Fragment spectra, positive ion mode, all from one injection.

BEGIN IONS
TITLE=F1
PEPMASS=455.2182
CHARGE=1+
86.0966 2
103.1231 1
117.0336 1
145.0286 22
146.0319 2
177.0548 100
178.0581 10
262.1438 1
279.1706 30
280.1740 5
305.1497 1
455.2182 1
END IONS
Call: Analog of Diferuloyl putrescine (COc1cc(C=CC(=O)NCCCCNC(=O)C=Cc2ccc(O)c(OC)c2)ccc1O); mass difference +14.0157, +CH2. Likely C25H30N2O6, observed as [M+H]+. Likely change: one more CH2 (methylated form or homolog). Treat the relationship as a lead only. tR 3.4 min.
Fragment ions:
117.0336 C8H5O+
145.0286 C9H5O2+
177.0548 C10H9O3+
262.1438 C15H20NO3+
279.1706 C15H23N2O3+
305.1497 C16H21N2O4+
455.2182 C25H31N2O6+ precursor

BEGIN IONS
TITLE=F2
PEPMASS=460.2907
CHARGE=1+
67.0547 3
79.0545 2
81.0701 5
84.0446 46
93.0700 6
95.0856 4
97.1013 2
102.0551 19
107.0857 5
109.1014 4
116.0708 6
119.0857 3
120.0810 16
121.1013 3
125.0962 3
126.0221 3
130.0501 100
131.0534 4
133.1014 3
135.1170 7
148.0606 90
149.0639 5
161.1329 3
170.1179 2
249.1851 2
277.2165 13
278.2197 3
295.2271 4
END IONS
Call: Likely formula C23H41NO8 ([M+H]+, ion C23H42NO8+). tR 3.4 min.
Fragment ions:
81.0701 C6H9+
84.0446 C4H6NO+
93.0700 C7H9+
95.0856 C7H11+
102.0551 C4H8NO2+
107.0857 C8H11+
116.0708 C5H10NO2+
120.0810 C8H10N+
130.0501 C5H8NO3+
135.1170 C10H15+
148.0606 C5H10NO4+
277.2165 C18H29O2+
295.2271 C18H31O3+

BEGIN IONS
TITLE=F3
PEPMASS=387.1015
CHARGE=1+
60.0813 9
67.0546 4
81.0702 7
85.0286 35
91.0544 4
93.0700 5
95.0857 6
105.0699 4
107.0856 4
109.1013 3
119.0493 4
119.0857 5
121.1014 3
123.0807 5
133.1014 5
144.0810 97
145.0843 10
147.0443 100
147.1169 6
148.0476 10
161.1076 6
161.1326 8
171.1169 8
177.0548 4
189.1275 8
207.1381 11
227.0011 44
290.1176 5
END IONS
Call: Likely formula C19H18N2O5S ([M+H]+, ion C19H19N2O5S+). tR 3.4 min.
Structure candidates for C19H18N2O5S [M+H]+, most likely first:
O=C(C=Cc1ccc(OS(=O)(=O)O)cc1)NCCc1c[nH]c2ccccc12 (in silico) 0.22
other 0.78
Fragment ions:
60.0813 C3H10N+
81.0702 C6H9+
85.0286 C4H5O2+
93.0700 C7H9+
95.0857 C7H11+
105.0699 C8H9+
119.0493 C8H7O+
119.0857 C9H11+
123.0807 C8H11O+
133.1014 C10H13+
144.0810 C10H10N+
147.0443 C9H7O2+
147.1169 C11H15+
161.1076 C10H13N2+
171.1169 C13H15+
227.0011 C9H7O5S+
290.1176 C19H16NO2+

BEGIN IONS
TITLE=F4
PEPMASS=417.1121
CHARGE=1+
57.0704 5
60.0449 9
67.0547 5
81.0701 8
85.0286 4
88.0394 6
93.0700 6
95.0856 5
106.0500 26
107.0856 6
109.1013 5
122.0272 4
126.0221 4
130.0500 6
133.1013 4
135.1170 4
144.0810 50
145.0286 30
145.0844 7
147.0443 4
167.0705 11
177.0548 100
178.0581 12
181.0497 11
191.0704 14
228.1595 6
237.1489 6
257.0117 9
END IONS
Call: Likely formula C20H20N2O6S ([M+H]+, ion C20H21N2O6S+). tR 3.4 min.
Structure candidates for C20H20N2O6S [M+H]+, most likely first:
COc1cc(C=CC(=O)NCCc2c[nH]c3ccccc23)ccc1OS(=O)(=O)O (in silico) 0.22
other 0.78
Fragment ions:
57.0704 C4H9+
60.0449 C2H6NO+
67.0547 C5H7+
81.0701 C6H9+
88.0394 C3H6NO2+
93.0700 C7H9+
95.0856 C7H11+
106.0500 C3H8NO3+
107.0856 C8H11+
109.1013 C8H13+
130.0500 C5H8NO3+
135.1170 C10H15+
144.0810 C10H10N+
145.0286 C9H5O2+
147.0443 C9H7O2+
167.0705 C9H11O3+
177.0548 C10H9O3+
181.0497 C9H9O4+
191.0704 C11H11O3+
257.0117 C10H9O6S+

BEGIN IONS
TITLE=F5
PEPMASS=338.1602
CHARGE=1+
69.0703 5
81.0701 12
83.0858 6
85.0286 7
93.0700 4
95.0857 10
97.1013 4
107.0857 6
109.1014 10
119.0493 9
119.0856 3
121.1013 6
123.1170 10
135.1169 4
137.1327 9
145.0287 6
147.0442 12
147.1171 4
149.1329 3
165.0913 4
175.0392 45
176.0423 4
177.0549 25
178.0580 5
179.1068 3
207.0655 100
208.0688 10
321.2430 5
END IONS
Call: Ion formula C17H24NO6+; adduct and structure open. tR 3.4 min.
Structure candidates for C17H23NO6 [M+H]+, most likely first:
CCC(C)C(NC(=O)C=Cc1cc(OC)c(O)c(OC)c1)C(=O)O (in silico) 0.10
COc1cc(C=CC(=O)NC(CC(C)C)C(=O)O)cc(OC)c1O (in silico) 0.10
other 0.80
Fragment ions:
69.0703 C5H9+
81.0701 C6H9+
83.0858 C6H11+
85.0286 C4H5O2+
93.0700 C7H9+
95.0857 C7H11+
107.0857 C8H11+
109.1014 C8H13+
119.0493 C8H7O+
121.1013 C9H13+
123.1170 C9H15+
135.1169 C10H15+
137.1327 C10H17+
145.0287 C9H5O2+
147.0442 C9H7O2+
147.1171 C11H15+
165.0913 C10H13O2+
175.0392 C10H7O3+
177.0549 C10H9O3+
207.0655 C11H11O4+

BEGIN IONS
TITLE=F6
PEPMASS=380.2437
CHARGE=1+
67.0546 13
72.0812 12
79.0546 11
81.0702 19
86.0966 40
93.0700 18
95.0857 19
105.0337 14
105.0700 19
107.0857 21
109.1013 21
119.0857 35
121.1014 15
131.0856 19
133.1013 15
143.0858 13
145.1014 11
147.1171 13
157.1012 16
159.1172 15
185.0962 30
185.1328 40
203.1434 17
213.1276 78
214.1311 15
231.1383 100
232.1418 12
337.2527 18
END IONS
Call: Ion formula C21H34NO5+; adduct and structure open. tR 3.4 min.
Fragment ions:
67.0546 C5H7+
72.0812 C4H10N+
79.0546 C6H7+
81.0702 C6H9+
86.0966 C5H12N+
93.0700 C7H9+
95.0857 C7H11+
105.0337 C7H5O+
105.0700 C8H9+
107.0857 C8H11+
109.1013 C8H13+
119.0857 C9H11+
121.1014 C9H13+
131.0856 C10H11+
133.1013 C10H13+
143.0858 C11H11+
145.1014 C11H13+
147.1171 C11H15+
157.1012 C12H13+
159.1172 C12H15+
185.0962 C13H13O+
185.1328 C14H17+
203.1434 C14H19O+
231.1383 C15H19O2+

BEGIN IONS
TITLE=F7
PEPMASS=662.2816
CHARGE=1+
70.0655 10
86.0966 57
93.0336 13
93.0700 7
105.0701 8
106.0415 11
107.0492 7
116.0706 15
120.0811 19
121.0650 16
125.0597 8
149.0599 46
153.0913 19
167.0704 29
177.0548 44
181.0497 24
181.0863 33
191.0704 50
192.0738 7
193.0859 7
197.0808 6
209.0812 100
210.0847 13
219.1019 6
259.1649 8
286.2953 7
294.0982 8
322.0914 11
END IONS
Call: Ion formula C33H44NO13+; adduct and structure open. tR 3.4 min.
Fragment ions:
93.0336 C6H5O+
93.0700 C7H9+
105.0701 C8H9+
106.0415 C7H6O+•
107.0492 C7H7O+
121.0650 C8H9O+
125.0597 C7H9O2+
149.0599 C9H9O2+
153.0913 C9H13O2+
167.0704 C9H11O3+
177.0548 C10H9O3+
181.0497 C9H9O4+
181.0863 C10H13O3+
191.0704 C11H11O3+
193.0859 C11H13O3+
197.0808 C10H13O4+
209.0812 C11H13O4+
219.1019 C13H15O3+
294.0982 C14H16NO6+

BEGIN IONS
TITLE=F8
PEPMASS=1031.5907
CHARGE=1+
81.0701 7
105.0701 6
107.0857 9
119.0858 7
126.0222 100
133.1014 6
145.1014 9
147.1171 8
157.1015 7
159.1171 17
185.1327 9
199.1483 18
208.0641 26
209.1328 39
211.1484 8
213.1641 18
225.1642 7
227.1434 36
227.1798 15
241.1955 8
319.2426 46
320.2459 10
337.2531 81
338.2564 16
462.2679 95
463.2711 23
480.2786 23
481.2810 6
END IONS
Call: Ion formula C52H91N2O14S2+; adduct and structure open. tR 3.4 min.
Structure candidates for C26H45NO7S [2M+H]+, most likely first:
taurohyocholic acid, CC(CCC(=O)NCCS(=O)(=O)O)C1CCC2C3C(O)C(O)C4CC(O)CCC4(C)C3CCC12C 0.30
other 0.70
Fragment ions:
81.0701 C6H9+
105.0701 C8H9+
107.0857 C8H11+
119.0858 C9H11+
126.0222 C2H8NO3S+
133.1014 C10H13+
145.1014 C11H13+
147.1171 C11H15+
157.1015 C12H13+
159.1171 C12H15+
185.1327 C14H17+
199.1483 C15H19+
208.0641 C7H14NO4S+
211.1484 C16H19+
213.1641 C16H21+
225.1642 C17H21+
227.1434 C16H19O+
227.1798 C17H23+
241.1955 C18H25+
462.2679 C26H40NO4S+
480.2786 C26H42NO5S+

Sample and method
Organism: Mus musculus
Mass spectrometer: Q Exactive
Study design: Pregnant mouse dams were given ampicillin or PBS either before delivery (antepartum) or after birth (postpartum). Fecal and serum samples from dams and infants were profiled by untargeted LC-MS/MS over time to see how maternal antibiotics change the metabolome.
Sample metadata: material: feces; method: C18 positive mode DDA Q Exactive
Study: Maternal Infant Mouse Antibiotics
